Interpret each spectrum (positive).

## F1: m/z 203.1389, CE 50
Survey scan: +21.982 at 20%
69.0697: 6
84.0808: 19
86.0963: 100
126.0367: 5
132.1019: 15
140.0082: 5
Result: The ion is C9H19N2O3+. Class: Carboxylic acids and derivatives. It comes off at 7.0 min.
Fragment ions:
- 69.0697 = C5H9+
- 84.0808 = C5H10N+
- 86.0963 = C5H12N+
- 132.1019 = C6H14NO2+ (C3H5NO lost)

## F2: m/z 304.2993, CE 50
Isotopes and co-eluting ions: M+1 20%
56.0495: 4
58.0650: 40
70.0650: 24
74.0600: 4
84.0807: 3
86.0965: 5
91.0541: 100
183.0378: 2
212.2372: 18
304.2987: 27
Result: The ion is C21H38N+. Class: Benzene and substituted derivatives. It comes off at 7.0 min.
Fragment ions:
- 58.0650 = C3H8N+
- 70.0650 = C4H8N+
- 86.0965 = C5H12N+
- 91.0541 = C7H7+
- 212.2372 = C14H30N+ (C7H8 lost)
- 304.2987 = C21H38N+ precursor

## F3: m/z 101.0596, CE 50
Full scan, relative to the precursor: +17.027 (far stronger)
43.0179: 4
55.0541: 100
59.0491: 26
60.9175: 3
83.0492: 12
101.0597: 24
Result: Likely formula C5H8O2 ([M+H]+, ion C5H9O2+). It comes off at 7.0 min.
Chance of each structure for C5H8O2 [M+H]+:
- 5-valerolactone, O=C1CCCCO1 0.41
- Gamma-Valerolactone, CC1CCC(=O)O1 0.09
- CC1COC(=O)C1 0.05
- 4-pentenoic acid, C=CCCC(=O)O 0.04
- 4,4-dimethyloxetan-2-one, CC1(C)CC(=O)O1 0.04
- other 0.37
Fragment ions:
- 43.0179 = C2H3O+ (C3H6O lost)
- 55.0541 = C4H7+ (CH2O2 lost)
- 59.0491 = C3H7O+ (C2H2O lost)
- 83.0492 = C5H7O+ (H2O lost)
- 101.0597 = C5H9O2+ precursor

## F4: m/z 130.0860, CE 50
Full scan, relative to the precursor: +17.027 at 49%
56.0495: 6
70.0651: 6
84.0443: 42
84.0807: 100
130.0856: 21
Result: The ion is C6H12NO2+. Class: Carboxylic acids and derivatives. May be an in-source fragment. It comes off at 7.0 min.
Fragment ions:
- 56.0495 = C3H6N+ (C3H6O2 lost)
- 70.0651 = C4H8N+ (C2H4O2 lost)
- 84.0443 = C4H6NO+ (C2H6O lost)
- 84.0807 = C5H10N+ (CH2O2 lost)
- 130.0856 = C6H12NO2+ precursor

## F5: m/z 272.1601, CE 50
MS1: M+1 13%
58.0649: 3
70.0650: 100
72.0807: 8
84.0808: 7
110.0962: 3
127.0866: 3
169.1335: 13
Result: Likely formula C12H21N3O4 ([M+H]+, ion C12H22N3O4+). Class: Carboxylic acids and derivatives. It comes off at 7.0 min.
Chance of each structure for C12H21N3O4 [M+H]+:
- Pro-Val-Gly, CC(C)C(NC(=O)C1CCCN1)C(=O)NCC(=O)O 0.30
- Pro-Gly-Val, CC(C)C(NC(=O)CNC(=O)C1CCCN1)C(=O)O 0.04
- other 0.66
Fragment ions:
- 70.0650 = C4H8N+
- 72.0807 = C4H10N+
- 84.0808 = C5H10N+
- 169.1335 = C9H17N2O+

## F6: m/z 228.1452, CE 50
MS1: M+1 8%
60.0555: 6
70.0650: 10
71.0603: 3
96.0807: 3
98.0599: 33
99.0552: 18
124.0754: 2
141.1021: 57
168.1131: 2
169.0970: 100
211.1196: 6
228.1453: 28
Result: Likely formula C9H17N5O2 ([M+H]+, ion C9H18N5O2+). Class: Carboxylic acids and derivatives. It comes off at 7.0 min.
Chance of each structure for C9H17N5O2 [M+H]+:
- CC1NC(=O)C(CCCNC(=N)N)NC1=O (in silico) 0.15
- other 0.85
Fragment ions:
- 70.0650 = C4H8N+
- 98.0599 = C5H8NO+
- 99.0552 = C4H7N2O+
- 141.1021 = C7H13N2O+ (C2H5N3O lost)
- 169.0970 = C8H13N2O2+ (CH5N3 lost)
- 211.1196 = C9H15N4O2+ (NH3 lost)
- 228.1453 = C9H18N5O2+ precursor

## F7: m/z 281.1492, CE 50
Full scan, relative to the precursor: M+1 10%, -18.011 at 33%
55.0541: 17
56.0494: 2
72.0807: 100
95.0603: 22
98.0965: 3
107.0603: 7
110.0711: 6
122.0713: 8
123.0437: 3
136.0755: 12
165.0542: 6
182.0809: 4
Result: C14H20N2O4, [M+H]+: Val-Tyr or an isomer (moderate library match). CC(C)C(N)C(=O)NC(Cc1ccc(O)cc1)C(=O)O. Belongs to Organic acids and derivatives > Carboxylic acids and derivatives. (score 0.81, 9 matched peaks). It comes off at 7.0 min.
Fragment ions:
- 55.0541 = C4H7+
- 72.0807 = C4H10N+
- 123.0437 = C7H7O2+
- 136.0755 = C8H10NO+
- 165.0542 = C9H9O3+
- 182.0809 = C9H12NO3+ (C5H9NO lost)

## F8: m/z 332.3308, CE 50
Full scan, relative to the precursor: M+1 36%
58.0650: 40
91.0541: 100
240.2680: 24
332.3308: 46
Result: [M]+ of C23H42N: Benzyl-dimethyl-tetradecylammonium, CCCCCCCCCCCCCC[N+](C)(C)Cc1ccccc1, or an isomer much like it. Class: Benzene and substituted derivatives. It comes off at 7.0 min.
Chance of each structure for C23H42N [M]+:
- Benzyl-dimethyl-tetradecylammonium, CCCCCCCCCCCCCC[N+](C)(C)Cc1ccccc1 0.97
- other 0.03
Fragment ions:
- 58.0650 = C3H8N+
- 91.0541 = C7H7+
- 240.2680 = C16H34N+ (C7H8 lost)
- 332.3308 = C23H42N+ precursor

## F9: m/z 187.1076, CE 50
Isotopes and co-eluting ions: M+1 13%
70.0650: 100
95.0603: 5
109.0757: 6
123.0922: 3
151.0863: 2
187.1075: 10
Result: The ion is C8H15N2O3+. May be an in-source fragment. It comes off at 7.0 min.
Fragment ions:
- 70.0650 = C4H8N+
- 95.0603 = C5H7N2+ (C3H8O3 lost)
- 109.0757 = C6H9N2+ (C2H6O3 lost)
- 187.1075 = C8H15N2O3+ precursor

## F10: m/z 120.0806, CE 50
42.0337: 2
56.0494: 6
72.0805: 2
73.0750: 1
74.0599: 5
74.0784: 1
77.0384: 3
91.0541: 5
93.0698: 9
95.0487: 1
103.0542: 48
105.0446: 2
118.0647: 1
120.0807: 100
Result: The ion is C8H10N+. May be an in-source fragment. It comes off at 7.0 min.
Fragment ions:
- 56.0494 = C3H6N+ (C5H4 lost)
- 77.0384 = C6H5+ (C2H5N lost)
- 91.0541 = C7H7+ (CH3N lost)
- 93.0698 = C7H9+ (HCN lost)
- 103.0542 = C8H7+ (NH3 lost)
- 120.0807 = C8H10N+ precursor

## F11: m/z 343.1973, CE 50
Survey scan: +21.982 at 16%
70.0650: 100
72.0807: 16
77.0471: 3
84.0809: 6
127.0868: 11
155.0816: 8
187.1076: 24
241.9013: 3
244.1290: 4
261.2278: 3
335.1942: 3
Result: Likely formula C15H26N4O5 ([M+H]+, ion C15H27N4O5+). Class: Polypeptides. It comes off at 7.0 min.
Chance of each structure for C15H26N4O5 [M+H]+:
- CC(NC(=O)C1CCCN1C(=O)CNC(=O)C(N)C(C)C)C(=O)O (in silico) 0.23
- other 0.77
Fragment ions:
- 70.0650 = C4H8N+
- 72.0807 = C4H10N+
- 84.0809 = C5H10N+
- 127.0868 = C6H11N2O+
- 155.0816 = C7H11N2O2+
- 187.1076 = C8H15N2O3+
- 244.1290 = C10H18N3O4+ (C5H9NO lost)

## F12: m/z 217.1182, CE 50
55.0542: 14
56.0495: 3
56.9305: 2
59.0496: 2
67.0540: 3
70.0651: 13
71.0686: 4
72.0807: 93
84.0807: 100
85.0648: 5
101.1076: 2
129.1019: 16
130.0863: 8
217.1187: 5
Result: Likely formula C9H16N2O4 ([M+H]+, ion C9H17N2O4+). Class: Carboxylic acids and derivatives. It comes off at 7.0 min.
Chance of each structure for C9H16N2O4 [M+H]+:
- 2,5-Bis(acetylamino)pentanoic acid, CC(=O)NCCCC(NC(C)=O)C(=O)O 0.05
- 6-acetamido-2-formamidohexanoic acid, CC(=O)NCCCCC(NC=O)C(=O)O 0.04
- 6-amino-2-(2-oxopropanoylamino)hexanoic acid, CC(=O)C(=O)NC(CCCCN)C(=O)O (in silico) 0.03
- 2-acetamido-6-formamidohexanoic acid, CC(=O)NC(CCCCNC=O)C(=O)O (in silico) 0.03
- other 0.85
Fragment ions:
- 55.0542 = C4H7+
- 70.0651 = C4H8N+
- 72.0807 = C4H10N+
- 84.0807 = C5H10N+
- 85.0648 = C5H9O+
- 129.1019 = C6H13N2O+ (C3H4O3 lost)
- 130.0863 = C6H12NO2+ (C3H5NO2 lost)
- 217.1187 = C9H17N2O4+ precursor

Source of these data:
MS platform: Thermo Orbitrap Exploris 240
Run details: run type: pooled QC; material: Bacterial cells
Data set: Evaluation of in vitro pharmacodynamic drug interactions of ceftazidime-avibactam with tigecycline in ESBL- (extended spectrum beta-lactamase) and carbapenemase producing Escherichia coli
